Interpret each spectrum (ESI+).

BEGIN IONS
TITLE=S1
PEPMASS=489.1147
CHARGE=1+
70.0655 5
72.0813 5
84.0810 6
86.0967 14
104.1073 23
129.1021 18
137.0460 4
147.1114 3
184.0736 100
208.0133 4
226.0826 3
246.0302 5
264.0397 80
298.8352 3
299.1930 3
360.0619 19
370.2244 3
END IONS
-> Tentative: Citicoline (C14H26N4O11P2, [M+H]+), C[N+](C)(C)CCOP(=O)([O-])OP(=O)(O)OCC1OC(n2ccc(N)nc2=O)C(O)C1O, or a close isomer. Retention time: 0.3 min.
Fragment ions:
  m/z 86.0967 C5H12N+
  m/z 104.1073 C5H14NO+
  m/z 184.0736 C5H15NO4P+
  m/z 226.0826 C9H12N3O4+
  m/z 360.0619 C10H20NO9P2+

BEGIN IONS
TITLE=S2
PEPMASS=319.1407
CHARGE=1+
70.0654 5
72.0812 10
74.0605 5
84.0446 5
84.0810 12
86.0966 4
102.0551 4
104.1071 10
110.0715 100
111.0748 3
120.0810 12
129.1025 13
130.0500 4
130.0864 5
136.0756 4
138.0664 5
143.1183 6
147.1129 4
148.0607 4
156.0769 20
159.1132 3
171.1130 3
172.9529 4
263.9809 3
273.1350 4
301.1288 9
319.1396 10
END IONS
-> Likely formula C15H18N4O4 ([M+H]+, ion C15H19N4O4+). Likely class: Carboxylic acids and derivatives. Retention time: 0.3 min.
Structure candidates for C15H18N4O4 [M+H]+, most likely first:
  histidyltyrosine, NC(Cc1cnc[nH]1)C(=O)NC(Cc1ccc(O)cc1)C(=O)O: 25%
  YH dipeptide, NC(Cc1ccc(O)cc1)C(=O)NC(Cc1cnc[nH]1)C(=O)O: 10%
  NC(Cc1ccc(O)cc1)C(=O)OC(=O)C(N)Cc1cnc[nH]1: 4%
  not listed: 61%
Fragment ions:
  m/z 70.0654 C4H8N+
  m/z 72.0812 C4H10N+
  m/z 74.0605 C3H8NO+
  m/z 84.0446 C4H6NO+
  m/z 84.0810 C5H10N+
  m/z 104.1071 C5H14NO+
  m/z 110.0715 C5H8N3+
  m/z 120.0810 C8H10N+
  m/z 129.1025 C6H13N2O+
  m/z 130.0864 C6H12NO2+
  m/z 138.0664 C6H8N3O+
  m/z 143.1183 C7H15N2O+
  m/z 148.0607 C5H10NO4+
  m/z 156.0769 C6H10N3O2+
  m/z 273.1350 C14H17N4O2+ (loss of CH2O2)
  m/z 301.1288 C15H17N4O3+ (loss of H2O)
  m/z 319.1396 C15H19N4O4+ (precursor)

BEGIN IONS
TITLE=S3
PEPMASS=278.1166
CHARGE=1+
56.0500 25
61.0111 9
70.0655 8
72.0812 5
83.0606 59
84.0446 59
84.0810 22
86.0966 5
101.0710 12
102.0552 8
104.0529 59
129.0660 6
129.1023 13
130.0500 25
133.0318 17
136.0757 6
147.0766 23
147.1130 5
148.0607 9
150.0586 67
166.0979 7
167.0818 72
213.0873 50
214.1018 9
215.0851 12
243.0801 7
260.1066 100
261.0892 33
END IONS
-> Likely formula C10H19N3O4S ([M+H]+, ion C10H20N3O4S+). Likely class: Carboxylic acids and derivatives. Retention time: 0.4 min.
Structure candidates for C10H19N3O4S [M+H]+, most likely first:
  Gln-Met, CSCCC(NC(=O)C(N)CCC(N)=O)C(=O)O: 23%
  not listed: 77%
Fragment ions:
  m/z 56.0500 C3H6N+
  m/z 61.0111 C2H5S+
  m/z 70.0655 C4H8N+
  m/z 72.0812 C4H10N+
  m/z 83.0606 C4H7N2+
  m/z 84.0446 C4H6NO+
  m/z 84.0810 C5H10N+
  m/z 86.0966 C5H12N+
  m/z 101.0710 C4H9N2O+
  m/z 102.0552 C4H8NO2+
  m/z 104.0529 C4H10NS+
  m/z 129.0660 C5H9N2O2+
  m/z 129.1023 C6H13N2O+
  m/z 130.0500 C5H8NO3+
  m/z 133.0318 C5H9O2S+
  m/z 136.0757 C8H10NO+
  m/z 147.0766 C5H11N2O3+
  m/z 147.1130 C6H15N2O2+
  m/z 148.0607 C5H10NO4+
  m/z 150.0586 C5H12NO2S+
  m/z 166.0979 C8H12N3O+
  m/z 167.0818 C8H11N2O2+
  m/z 213.0873 C9H13N2O4+ (loss of CH7NS)
  m/z 214.1018 C9H16N3OS+ (loss of CH2O2 + H2O)
  m/z 215.0851 C9H15N2O2S+ (loss of CH5NO2)
  m/z 243.0801 C10H15N2O3S+ (loss of H2O + NH3)
  m/z 260.1066 C10H18N3O3S+ (loss of H2O)

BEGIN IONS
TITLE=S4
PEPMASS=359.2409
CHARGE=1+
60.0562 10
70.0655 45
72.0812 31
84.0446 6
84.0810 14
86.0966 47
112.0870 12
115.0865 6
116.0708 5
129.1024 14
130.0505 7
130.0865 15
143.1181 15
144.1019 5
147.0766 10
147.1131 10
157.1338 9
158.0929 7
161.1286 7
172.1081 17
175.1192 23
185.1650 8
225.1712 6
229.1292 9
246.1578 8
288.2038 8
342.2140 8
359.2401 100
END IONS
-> Likely formula C15H30N6O4 ([M+H]+, ion C15H31N6O4+). Retention time: 0.4 min.
Fragment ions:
  m/z 70.0655 C4H8N+
  m/z 72.0812 C4H10N+
  m/z 84.0446 C4H6NO+
  m/z 84.0810 C5H10N+
  m/z 86.0966 C5H12N+
  m/z 112.0870 C5H10N3+
  m/z 115.0865 C5H11N2O+
  m/z 116.0708 C5H10NO2+
  m/z 129.1024 C6H13N2O+
  m/z 130.0505 C5H8NO3+
  m/z 130.0865 C6H12NO2+
  m/z 143.1181 C7H15N2O+
  m/z 144.1019 C7H14NO2+
  m/z 147.0766 C5H11N2O3+
  m/z 147.1131 C6H15N2O2+
  m/z 157.1338 C8H17N2O+
  m/z 158.0929 C6H12N3O2+
  m/z 161.1286 C7H17N2O2+
  m/z 172.1081 C7H14N3O2+
  m/z 175.1192 C6H15N4O2+
  m/z 185.1650 C10H21N2O+
  m/z 225.1712 C11H21N4O+
  m/z 229.1292 C9H17N4O3+
  m/z 288.2038 C12H26N5O3+ (loss of C3H5NO)
  m/z 342.2140 C15H28N5O4+ (loss of NH3)
  m/z 359.2401 C15H31N6O4+ (precursor)

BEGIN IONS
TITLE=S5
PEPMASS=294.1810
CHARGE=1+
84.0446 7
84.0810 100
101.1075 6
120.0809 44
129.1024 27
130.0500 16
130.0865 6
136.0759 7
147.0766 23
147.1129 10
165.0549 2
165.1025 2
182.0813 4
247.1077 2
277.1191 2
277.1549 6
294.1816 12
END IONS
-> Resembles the [M+H]+ spectrum of a known compound (NCCCCC(NC(=O)Cc1ccccc1)C(=O)O, m/z 265.1547); the precursor differs by +CH3N. So [M+H]+ of C15H23N3O3. The scaffold is a hypothesis. Retention time: 0.4 min.
Fragment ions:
  m/z 84.0810 C5H10N+
  m/z 101.1075 C5H13N2+
  m/z 120.0809 C8H10N+
  m/z 129.1024 C6H13N2O+
  m/z 130.0865 C6H12NO2+
  m/z 136.0759 C8H10NO+
  m/z 147.1129 C6H15N2O2+
  m/z 165.1025 C9H13N2O+
  m/z 277.1549 C15H21N2O3+ (loss of NH3)
  m/z 294.1816 C15H24N3O3+ (precursor)

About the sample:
Species: Mus musculus
MS platform: Q Exactive
Study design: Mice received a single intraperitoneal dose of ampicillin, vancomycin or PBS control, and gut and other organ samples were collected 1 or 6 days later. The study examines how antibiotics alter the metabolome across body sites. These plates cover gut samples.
Extract: methanol-water (1:1)
Method: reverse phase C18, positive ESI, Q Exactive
Material: stomach
Data set: ABX 3D Mouse Plates 1-16
